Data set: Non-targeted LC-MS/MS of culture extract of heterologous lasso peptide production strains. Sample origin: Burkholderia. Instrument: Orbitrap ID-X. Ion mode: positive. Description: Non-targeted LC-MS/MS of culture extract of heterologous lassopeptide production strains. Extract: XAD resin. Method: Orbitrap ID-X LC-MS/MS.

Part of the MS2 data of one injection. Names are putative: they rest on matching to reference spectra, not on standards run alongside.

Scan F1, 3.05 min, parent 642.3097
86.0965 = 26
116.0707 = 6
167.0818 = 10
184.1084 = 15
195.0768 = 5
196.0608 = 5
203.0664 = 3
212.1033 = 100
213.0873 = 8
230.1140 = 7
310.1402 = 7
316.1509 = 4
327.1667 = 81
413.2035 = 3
The ion is C27H44N7O11+. Likely class: Polypeptides. Estimated probability 0.99.
Fragment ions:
  86.0965 C5H12N+
  116.0707 C5H10NO2+
  167.0818 C8H11N2O2+
  184.1084 C8H14N3O2+
  195.0768 C9H11N2O3+
  196.0608 C9H10NO4+
  212.1033 C9H14N3O3+
  213.0873 C9H13N2O4+
  327.1667 C14H23N4O5+

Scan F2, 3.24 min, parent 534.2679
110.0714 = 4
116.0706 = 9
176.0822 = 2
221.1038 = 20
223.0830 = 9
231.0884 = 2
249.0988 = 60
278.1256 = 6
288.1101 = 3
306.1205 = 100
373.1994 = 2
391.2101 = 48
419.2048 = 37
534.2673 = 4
Ion C24H36N7O7+, likely [M+H]+ of C24H35N7O7; structure open. Likely class: Polypeptides. Estimated probability 0.99.
Structure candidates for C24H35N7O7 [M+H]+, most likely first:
  7% CCC(C)C(NC(=O)CNC(=O)C(Cc1cnc[nH]1)NC(=O)C1CCC(=O)N1)C(=O)N1CCCC1C(=O)O (in silico)
  3% CC(C)CC(NC(=O)CNC(=O)C(Cc1cnc[nH]1)NC(=O)C1CCC(=O)N1)C(=O)N1CCCC1C(=O)O (in silico)
  90% other
Fragment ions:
  116.0706 C5H10NO2+
  221.1038 C10H13N4O2+
  223.0830 C9H11N4O3+
  249.0988 C11H13N4O3+
  278.1256 C12H16N5O3+
  306.1205 C13H16N5O4+
  419.2048 C19H27N6O5+
  534.2673 precursor

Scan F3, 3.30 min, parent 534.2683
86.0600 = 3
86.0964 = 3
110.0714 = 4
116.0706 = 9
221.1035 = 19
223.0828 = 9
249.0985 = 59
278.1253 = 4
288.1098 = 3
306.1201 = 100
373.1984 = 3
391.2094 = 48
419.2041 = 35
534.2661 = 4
Ion C24H36N7O7+, likely [M+H]+ of C24H35N7O7; structure open. Likely class: Polypeptides. Estimated probability 0.99.
Structure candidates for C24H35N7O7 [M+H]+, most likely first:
  7% CCC(C)C(NC(=O)CNC(=O)C(Cc1cnc[nH]1)NC(=O)C1CCC(=O)N1)C(=O)N1CCCC1C(=O)O (in silico)
  3% CC(C)CC(NC(=O)CNC(=O)C(Cc1cnc[nH]1)NC(=O)C1CCC(=O)N1)C(=O)N1CCCC1C(=O)O (in silico)
  90% other
Fragment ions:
  110.0714 C5H8N3+
  116.0706 C5H10NO2+
  221.1035 C10H13N4O2+
  223.0828 C9H11N4O3+
  249.0985 C11H13N4O3+
  278.1253 C12H16N5O3+
  306.1201 C13H16N5O4+
  391.2094 C18H27N6O4+
  419.2041 C19H27N6O5+
  534.2661 precursor

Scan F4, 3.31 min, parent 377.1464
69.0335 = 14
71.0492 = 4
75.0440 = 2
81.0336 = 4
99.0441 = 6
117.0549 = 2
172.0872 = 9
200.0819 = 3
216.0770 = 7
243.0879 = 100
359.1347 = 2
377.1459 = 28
Putatively Riboflavin (C17H20N4O6, [M+H]+): Cc1cc2nc3c(=O)[nH]c(=O)nc-3n(CC(O)C(O)C(O)CO)c2cc1C. (Organoheterocyclic compounds / Pteridines and derivatives).
Fragment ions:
  69.0335 C4H5O+
  71.0492 C4H7O+
  75.0440 C3H7O2+
  81.0336 C5H5O+
  99.0441 C5H7O2+
  117.0549 C5H9O3+
  172.0872 C10H10N3+
  200.0819 C11H10N3O+
  216.0770 C11H10N3O2+
  243.0879 C12H11N4O2+ from *n1c2nc(=O)[nH]c(=O)c-2nc2cc(C)c(C)cc21
  359.1347 C17H19N4O5+ loss of H2O
  377.1459 precursor

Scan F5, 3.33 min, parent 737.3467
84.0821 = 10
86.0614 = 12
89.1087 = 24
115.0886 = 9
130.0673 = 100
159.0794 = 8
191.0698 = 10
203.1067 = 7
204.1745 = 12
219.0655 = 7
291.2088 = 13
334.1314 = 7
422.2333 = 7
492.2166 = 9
Not annotated.

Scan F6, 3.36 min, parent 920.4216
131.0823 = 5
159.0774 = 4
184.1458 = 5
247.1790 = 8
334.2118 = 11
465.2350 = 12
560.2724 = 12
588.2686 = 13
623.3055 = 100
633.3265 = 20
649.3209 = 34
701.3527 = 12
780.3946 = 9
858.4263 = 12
No annotation.

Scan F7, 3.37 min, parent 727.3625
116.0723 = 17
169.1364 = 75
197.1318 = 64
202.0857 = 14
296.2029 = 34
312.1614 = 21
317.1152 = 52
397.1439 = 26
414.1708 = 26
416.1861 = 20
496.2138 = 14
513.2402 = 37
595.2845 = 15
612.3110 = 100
No confident match or formula.

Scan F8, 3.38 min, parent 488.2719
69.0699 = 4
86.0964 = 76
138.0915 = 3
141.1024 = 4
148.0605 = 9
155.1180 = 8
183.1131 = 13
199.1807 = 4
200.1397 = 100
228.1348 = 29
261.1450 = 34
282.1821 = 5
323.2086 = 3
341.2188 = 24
Ion C21H38N5O8+, likely [M+H]+ of C21H37N5O8; structure open. Estimated probability 0.99.
Fragment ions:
  86.0964 C5H12N+
  148.0605 C5H10NO4+
  155.1180 C8H15N2O+
  183.1131 C9H15N2O2+
  199.1807 C11H23N2O+
  200.1397 C9H18N3O2+
  228.1348 C10H18N3O3+
  261.1450 C11H21N2O5+
  282.1821 C14H24N3O3+
  341.2188 C16H29N4O4+

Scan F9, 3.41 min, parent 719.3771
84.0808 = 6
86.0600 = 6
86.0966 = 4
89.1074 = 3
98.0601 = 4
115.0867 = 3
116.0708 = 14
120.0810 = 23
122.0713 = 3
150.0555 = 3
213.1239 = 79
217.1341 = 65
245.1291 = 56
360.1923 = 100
The ion is C38H51N6O8+. Likely class: Polypeptides. Estimated probability 0.98.
Fragment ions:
  84.0808 C5H10N+
  86.0600 C4H8NO+
  86.0966 C5H12N+
  98.0601 C5H8NO+
  116.0708 C5H10NO2+
  120.0810 C8H10N+
  213.1239 C10H17N2O3+
  217.1341 C13H17N2O+
  245.1291 C14H17N2O2+
  360.1923 C19H26N3O4+

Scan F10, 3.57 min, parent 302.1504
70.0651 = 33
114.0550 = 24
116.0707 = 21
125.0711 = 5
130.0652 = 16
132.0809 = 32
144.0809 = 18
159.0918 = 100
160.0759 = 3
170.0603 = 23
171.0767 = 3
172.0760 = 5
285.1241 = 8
Tentative: trp-pro (C16H19N3O3, [M+H]+), NC(Cc1c[nH]c2ccccc12)C(=O)N1CCCC1C(=O)O, or a close isomer. (Organic acids and derivatives / Carboxylic acids and derivatives).
Fragment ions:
  132.0809 C9H10N+
  144.0809 C10H10N+
  159.0918 C10H11N2+
  170.0603 C11H8NO+
  285.1241 C16H17N2O3+ loss of NH3

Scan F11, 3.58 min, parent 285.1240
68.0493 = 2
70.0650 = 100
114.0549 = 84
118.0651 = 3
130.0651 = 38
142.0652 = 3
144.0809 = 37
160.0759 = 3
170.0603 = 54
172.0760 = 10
The ion is C16H17N2O3+. Likely class: Carboxylic acids and derivatives. Estimated probability 0.99.
Fragment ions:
  70.0650 C4H8N+
  114.0549 C5H8NO2+
  130.0651 C9H8N+
  144.0809 C10H10N+
  170.0603 C11H8NO+
  172.0760 C11H10NO+

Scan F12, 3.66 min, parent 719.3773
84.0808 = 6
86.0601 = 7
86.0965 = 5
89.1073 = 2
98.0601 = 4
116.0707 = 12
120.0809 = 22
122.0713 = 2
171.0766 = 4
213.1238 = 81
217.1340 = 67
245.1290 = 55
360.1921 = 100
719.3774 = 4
The ion is C38H51N6O8+. Likely class: Polypeptides. Estimated probability 0.98.
Fragment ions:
  84.0808 C5H10N+
  86.0601 C4H8NO+
  86.0965 C5H12N+
  98.0601 C5H8NO+
  116.0707 C5H10NO2+
  120.0809 C8H10N+
  171.0766 C7H11N2O3+
  213.1238 C10H17N2O3+
  217.1340 C13H17N2O+
  245.1290 C14H17N2O2+
  360.1921 C19H26N3O4+
  719.3774 precursor

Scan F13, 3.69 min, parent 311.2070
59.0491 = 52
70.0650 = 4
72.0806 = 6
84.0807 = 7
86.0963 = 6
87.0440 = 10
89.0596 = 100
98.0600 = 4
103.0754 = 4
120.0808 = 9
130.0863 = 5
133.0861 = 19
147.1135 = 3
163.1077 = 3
Ion C14H31O7+, likely [M+H]+ of C14H30O7; structure open. Likely class: Organooxygen compounds. Estimated probability 0.96.
Structure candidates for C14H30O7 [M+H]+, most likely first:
  8% CC(O)COC(C)COCCOCCOCCOCCO (in silico)
  7% CC(CO)OCC(C)OCCOCCOCCOCCO (in silico)
  3% CC(O)COCCOCCOCCOCCOCC(C)O (in silico)
  82% other
Fragment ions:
  59.0491 C3H7O+
  87.0440 C4H7O2+
  89.0596 C4H9O2+

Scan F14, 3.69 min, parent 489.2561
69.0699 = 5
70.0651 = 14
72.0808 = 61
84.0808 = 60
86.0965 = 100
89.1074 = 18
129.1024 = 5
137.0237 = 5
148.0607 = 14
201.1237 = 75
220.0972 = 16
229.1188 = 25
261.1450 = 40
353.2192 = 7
Ion C21H37N4O9+, likely [M+H]+ of C21H36N4O9; structure open. Likely class: Polypeptides. Estimated probability 0.96.
Fragment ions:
  69.0699 C5H9+
  70.0651 C4H8N+
  72.0808 C4H10N+
  84.0808 C5H10N+
  86.0965 C5H12N+
  89.1074 C4H13N2+
  129.1024 C6H13N2O+
  137.0237 C7H5O3+
  148.0607 C5H10NO4+
  201.1237 C9H17N2O3+
  220.0972 C12H14NO3+
  229.1188 C10H17N2O4+
  261.1450 C11H21N2O5+
  353.2192 C17H29N4O4+

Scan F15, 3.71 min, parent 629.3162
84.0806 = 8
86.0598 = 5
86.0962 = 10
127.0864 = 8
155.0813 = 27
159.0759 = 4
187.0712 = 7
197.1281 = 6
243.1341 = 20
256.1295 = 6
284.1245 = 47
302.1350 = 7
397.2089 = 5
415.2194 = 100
Ion C27H45N6O11+, likely [M+H]+ of C27H44N6O11; structure open. Estimated probability 0.91.
Fragment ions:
  84.0806 C5H10N+
  86.0598 C4H8NO+
  86.0962 C5H12N+
  127.0864 C6H11N2O+
  155.0813 C7H11N2O2+
  159.0759 C6H11N2O3+
  187.0712 C7H11N2O4+
  197.1281 C10H17N2O2+
  243.1341 C11H19N2O4+
  256.1295 C11H18N3O4+
  284.1245 C12H18N3O5+
  302.1350 C12H20N3O6+
  397.2089 C18H29N4O6+

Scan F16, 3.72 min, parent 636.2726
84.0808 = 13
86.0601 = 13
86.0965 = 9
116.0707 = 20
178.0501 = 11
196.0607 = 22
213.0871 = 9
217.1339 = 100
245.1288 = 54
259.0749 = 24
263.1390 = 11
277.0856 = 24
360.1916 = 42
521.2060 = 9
Ion C29H42N5O9S+, likely [M+H]+ of C29H41N5O9S; structure open. Likely class: Polypeptides. Estimated probability 0.96.
Structure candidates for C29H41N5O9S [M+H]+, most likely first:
  22% CS(=O)CCC(NC(=O)C(N)CCC(=O)O)C(=O)N1CCCC1C(=O)NC(Cc1ccccc1)C(=O)N1CCCC1C(=O)O (in silico)
  78% other
Fragment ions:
  84.0808 C5H10N+
  86.0601 C4H8NO+
  86.0965 C5H12N+
  116.0707 C5H10NO2+
  178.0501 C9H8NO3+
  196.0607 C9H10NO4+
  213.0871 C9H13N2O4+
  217.1339 C13H17N2O+
  245.1288 C14H17N2O2+
  263.1390 C14H19N2O3+
  521.2060 C24H33N4O7S+

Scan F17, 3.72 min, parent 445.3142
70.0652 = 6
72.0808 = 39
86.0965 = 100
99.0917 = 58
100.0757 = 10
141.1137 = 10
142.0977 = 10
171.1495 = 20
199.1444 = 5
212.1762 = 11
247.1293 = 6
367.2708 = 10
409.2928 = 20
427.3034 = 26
Ion C20H41N6O5+, likely [M+H]+ of C20H40N6O5; structure open. Likely class: Carboxylic acids and derivatives. Estimated probability 0.95.
Fragment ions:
  70.0652 C4H8N+
  72.0808 C4H10N+
  86.0965 C5H12N+
  99.0917 C5H11N2+
  100.0757 C5H10NO+
  141.1137 C6H13N4+
  142.0977 C6H12N3O+
  171.1495 C9H19N2O+
  199.1444 C10H19N2O2+
  212.1762 C11H22N3O+
  247.1293 C10H19N2O5+
  367.2708 C19H35N4O3+ loss of CH6N2O2
  409.2928 C20H37N6O3+ loss of 2 H2O
  427.3034 C20H39N6O4+ loss of H2O

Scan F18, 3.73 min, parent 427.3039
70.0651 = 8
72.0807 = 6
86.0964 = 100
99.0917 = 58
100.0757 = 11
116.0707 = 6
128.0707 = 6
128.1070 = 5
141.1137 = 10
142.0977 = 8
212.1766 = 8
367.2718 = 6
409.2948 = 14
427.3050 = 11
[M+H]+, C20H38N6O4, CC(=O)NC(CC(C)C)C(=O)NC(CC(C)C)C(=O)NC(C=O)CCCN=C(N)N, leupeptin [level 2] Regioisomers cannot be ruled out by MS2. Class: Carboxylic acids and derivatives. May be an in-source fragment of F17.
Fragment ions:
  70.0651 C4H8N+
  86.0964 C5H12N+
  99.0917 C5H11N2+
  100.0757 C5H10NO+
  128.1070 C7H14NO+
  141.1137 C6H13N4+
  142.0977 C6H12N3O+
  212.1766 C11H22N3O+
  367.2718 C19H35N4O3+ loss of CH4N2O
  427.3050 precursor

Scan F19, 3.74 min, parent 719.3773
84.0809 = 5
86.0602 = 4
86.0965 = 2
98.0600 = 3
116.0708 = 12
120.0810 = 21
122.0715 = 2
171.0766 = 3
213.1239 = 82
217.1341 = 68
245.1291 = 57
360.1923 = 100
The ion is C38H51N6O8+. Likely class: Polypeptides. Estimated probability 0.98.
Fragment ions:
  84.0809 C5H10N+
  86.0602 C4H8NO+
  116.0708 C5H10NO2+
  120.0810 C8H10N+
  213.1239 C10H17N2O3+
  217.1341 C13H17N2O+
  245.1291 C14H17N2O2+
  360.1923 C19H26N3O4+

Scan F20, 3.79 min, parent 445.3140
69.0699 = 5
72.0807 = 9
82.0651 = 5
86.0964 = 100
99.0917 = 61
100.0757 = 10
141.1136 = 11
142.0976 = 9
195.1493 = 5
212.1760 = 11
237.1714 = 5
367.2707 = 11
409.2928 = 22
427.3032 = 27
Ion C20H41N6O5+, likely [M+H]+ of C20H40N6O5; structure open. Likely class: Carboxylic acids and derivatives. Estimated probability 0.98.
Fragment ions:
  69.0699 C5H9+
  72.0807 C4H10N+
  82.0651 C5H8N+
  86.0964 C5H12N+
  99.0917 C5H11N2+
  100.0757 C5H10NO+
  141.1136 C6H13N4+
  142.0976 C6H12N3O+
  195.1493 C11H19N2O+
  212.1760 C11H22N3O+
  237.1714 C12H21N4O+
  367.2707 C19H35N4O3+ loss of CH6N2O2
  409.2928 C20H37N6O3+ loss of 2 H2O
  427.3032 C20H39N6O4+ loss of H2O

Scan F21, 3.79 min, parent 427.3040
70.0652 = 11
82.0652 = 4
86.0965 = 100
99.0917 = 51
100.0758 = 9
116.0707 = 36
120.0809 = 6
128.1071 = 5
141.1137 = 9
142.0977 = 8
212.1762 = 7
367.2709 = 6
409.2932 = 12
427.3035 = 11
Putatively leupeptin (C20H38N6O4, [M+H]+): CC(=O)NC(CC(C)C)C(=O)NC(CC(C)C)C(=O)NC(C=O)CCCN=C(N)N Stereochemistry is not determined. Compound class: Organic acids and derivatives > Carboxylic acids and derivatives. Possibly an in-source product of F20.
Fragment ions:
  70.0652 C4H8N+
  82.0652 C5H8N+
  86.0965 C5H12N+
  99.0917 C5H11N2+
  100.0758 C5H10NO+
  128.1071 C7H14NO+
  141.1137 C6H13N4+
  142.0977 C6H12N3O+
  212.1762 C11H22N3O+
  367.2709 C19H35N4O3+ loss of CH4N2O
  409.2932 C20H37N6O3+ loss of H2O
  427.3035 precursor

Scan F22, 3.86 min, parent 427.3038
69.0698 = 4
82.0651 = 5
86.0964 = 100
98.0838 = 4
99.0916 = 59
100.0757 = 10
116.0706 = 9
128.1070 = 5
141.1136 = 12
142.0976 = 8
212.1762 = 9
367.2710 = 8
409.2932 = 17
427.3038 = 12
Putatively leupeptin (C20H38N6O4, [M+H]+): CC(=O)NC(CC(C)C)C(=O)NC(CC(C)C)C(=O)NC(C=O)CCCN=C(N)N No standard was run, so an isomer is possible. Compound class: Carboxylic acids and derivatives.
Fragment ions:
  82.0651 C5H8N+
  86.0964 C5H12N+
  99.0916 C5H11N2+
  100.0757 C5H10NO+
  128.1070 C7H14NO+
  141.1136 C6H13N4+
  142.0976 C6H12N3O+
  212.1762 C11H22N3O+
  367.2710 C19H35N4O3+ loss of CH4N2O
  409.2932 C20H37N6O3+ loss of H2O
  427.3038 precursor

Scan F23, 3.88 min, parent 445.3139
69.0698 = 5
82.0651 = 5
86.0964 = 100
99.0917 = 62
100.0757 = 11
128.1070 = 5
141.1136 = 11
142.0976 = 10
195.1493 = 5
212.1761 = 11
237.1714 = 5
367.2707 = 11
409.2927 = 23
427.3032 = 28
Ion C20H41N6O5+, likely [M+H]+ of C20H40N6O5; structure open. Likely class: Carboxylic acids and derivatives. Estimated probability 0.98.
Fragment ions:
  69.0698 C5H9+
  82.0651 C5H8N+
  86.0964 C5H12N+
  99.0917 C5H11N2+
  100.0757 C5H10NO+
  128.1070 C7H14NO+
  141.1136 C6H13N4+
  142.0976 C6H12N3O+
  195.1493 C11H19N2O+
  212.1761 C11H22N3O+
  237.1714 C12H21N4O+
  367.2707 C19H35N4O3+ loss of CH6N2O2
  409.2927 C20H37N6O3+ loss of 2 H2O
  427.3032 C20H39N6O4+ loss of H2O

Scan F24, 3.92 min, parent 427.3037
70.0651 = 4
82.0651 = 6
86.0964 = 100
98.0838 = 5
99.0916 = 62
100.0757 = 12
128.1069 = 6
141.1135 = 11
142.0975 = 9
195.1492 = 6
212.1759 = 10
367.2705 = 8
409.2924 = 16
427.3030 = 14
Putatively leupeptin (C20H38N6O4, [M+H]+): CC(=O)NC(CC(C)C)C(=O)NC(CC(C)C)C(=O)NC(C=O)CCCN=C(N)N Regioisomers cannot be ruled out by MS2. (Carboxylic acids and derivatives) May be an in-source fragment of F23.
Fragment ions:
  70.0651 C4H8N+
  82.0651 C5H8N+
  86.0964 C5H12N+
  99.0916 C5H11N2+
  100.0757 C5H10NO+
  128.1069 C7H14NO+
  141.1135 C6H13N4+
  142.0975 C6H12N3O+
  195.1492 C11H19N2O+
  212.1759 C11H22N3O+
  367.2705 C19H35N4O3+ loss of CH4N2O
  409.2924 C20H37N6O3+ loss of H2O
  427.3030 precursor

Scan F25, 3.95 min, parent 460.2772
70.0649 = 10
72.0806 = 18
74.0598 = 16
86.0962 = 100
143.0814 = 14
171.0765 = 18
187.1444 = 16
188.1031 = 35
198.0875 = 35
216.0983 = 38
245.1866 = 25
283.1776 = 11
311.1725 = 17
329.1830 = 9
Ion C20H38N5O7+, likely [M+H]+ of C20H37N5O7; structure open. Estimated probability 0.99.
Fragment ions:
  70.0649 C4H8N+
  72.0806 C4H10N+
  74.0598 C3H8NO+
  86.0962 C5H12N+
  143.0814 C6H11N2O2+
  171.0765 C7H11N2O3+
  187.1444 C9H19N2O2+
  188.1031 C7H14N3O3+
  198.0875 C8H12N3O3+
  216.0983 C8H14N3O4+
  245.1866 C12H25N2O3+
  283.1776 C13H23N4O3+
  311.1725 C14H23N4O4+
  329.1830 C14H25N4O5+

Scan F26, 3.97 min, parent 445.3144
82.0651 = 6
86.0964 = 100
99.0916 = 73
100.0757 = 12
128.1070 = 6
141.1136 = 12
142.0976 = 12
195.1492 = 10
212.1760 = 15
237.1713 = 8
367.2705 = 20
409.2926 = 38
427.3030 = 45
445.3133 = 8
Ion C20H41N6O5+, likely [M+H]+ of C20H40N6O5; structure open. Likely class: Carboxylic acids and derivatives. Estimated probability 0.98.
Fragment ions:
  82.0651 C5H8N+
  86.0964 C5H12N+
  99.0916 C5H11N2+
  100.0757 C5H10NO+
  128.1070 C7H14NO+
  141.1136 C6H13N4+
  142.0976 C6H12N3O+
  195.1492 C11H19N2O+
  212.1760 C11H22N3O+
  237.1713 C12H21N4O+
  367.2705 C19H35N4O3+ loss of CH6N2O2
  409.2926 C20H37N6O3+ loss of 2 H2O
  427.3030 C20H39N6O4+ loss of H2O
  445.3133 precursor

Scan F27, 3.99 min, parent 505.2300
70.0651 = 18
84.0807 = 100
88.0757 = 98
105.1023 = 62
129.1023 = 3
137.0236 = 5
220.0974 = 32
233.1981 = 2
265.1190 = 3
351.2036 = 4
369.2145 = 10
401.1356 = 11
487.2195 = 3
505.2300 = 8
Ion C24H33N4O8+, likely [M+H]+ of C24H32N4O8; structure open. Likely class: Benzene and substituted derivatives. Estimated probability 0.98.
Fragment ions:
  70.0651 C4H8N+
  84.0807 C5H10N+
  88.0757 C4H10NO+
  105.1023 C4H13N2O+
  137.0236 C7H5O3+
  220.0974 C12H14NO3+
  369.2145 C17H29N4O5+
  401.1356 C20H21N2O7+
  505.2300 precursor

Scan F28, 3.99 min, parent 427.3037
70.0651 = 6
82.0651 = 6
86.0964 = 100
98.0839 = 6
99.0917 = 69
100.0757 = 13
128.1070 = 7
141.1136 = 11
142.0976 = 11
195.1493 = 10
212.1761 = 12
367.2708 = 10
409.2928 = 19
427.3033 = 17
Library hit: leupeptin; C20H38N6O4; [M+H]+; C(C)(=O)NC(CC(C)C)C(=O)NC(CC(C)C)C(=O)NC(C=O)CCCN=C(N)N. Stereochemistry is not determined. Belongs to Organic acids and derivatives / Carboxylic acids and derivatives. Possibly an in-source product of F26.
Fragment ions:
  70.0651 C4H8N+
  82.0651 C5H8N+
  86.0964 C5H12N+
  99.0917 C5H11N2+
  100.0757 C5H10NO+
  128.1070 C7H14NO+
  141.1136 C6H13N4+
  142.0976 C6H12N3O+
  195.1493 C11H19N2O+
  212.1761 C11H22N3O+
  367.2708 C19H35N4O3+ loss of CH4N2O
  409.2928 C20H37N6O3+ loss of H2O
  427.3033 precursor

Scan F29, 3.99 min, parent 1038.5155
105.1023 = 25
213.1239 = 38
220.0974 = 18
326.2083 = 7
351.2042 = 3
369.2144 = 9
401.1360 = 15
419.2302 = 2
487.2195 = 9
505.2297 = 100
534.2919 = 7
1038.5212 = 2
Not annotated.

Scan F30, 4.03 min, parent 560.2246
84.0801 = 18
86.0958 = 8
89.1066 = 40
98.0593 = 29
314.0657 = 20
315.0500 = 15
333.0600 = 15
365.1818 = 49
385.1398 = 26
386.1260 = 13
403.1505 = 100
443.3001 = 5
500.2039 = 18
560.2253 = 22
Unknown.
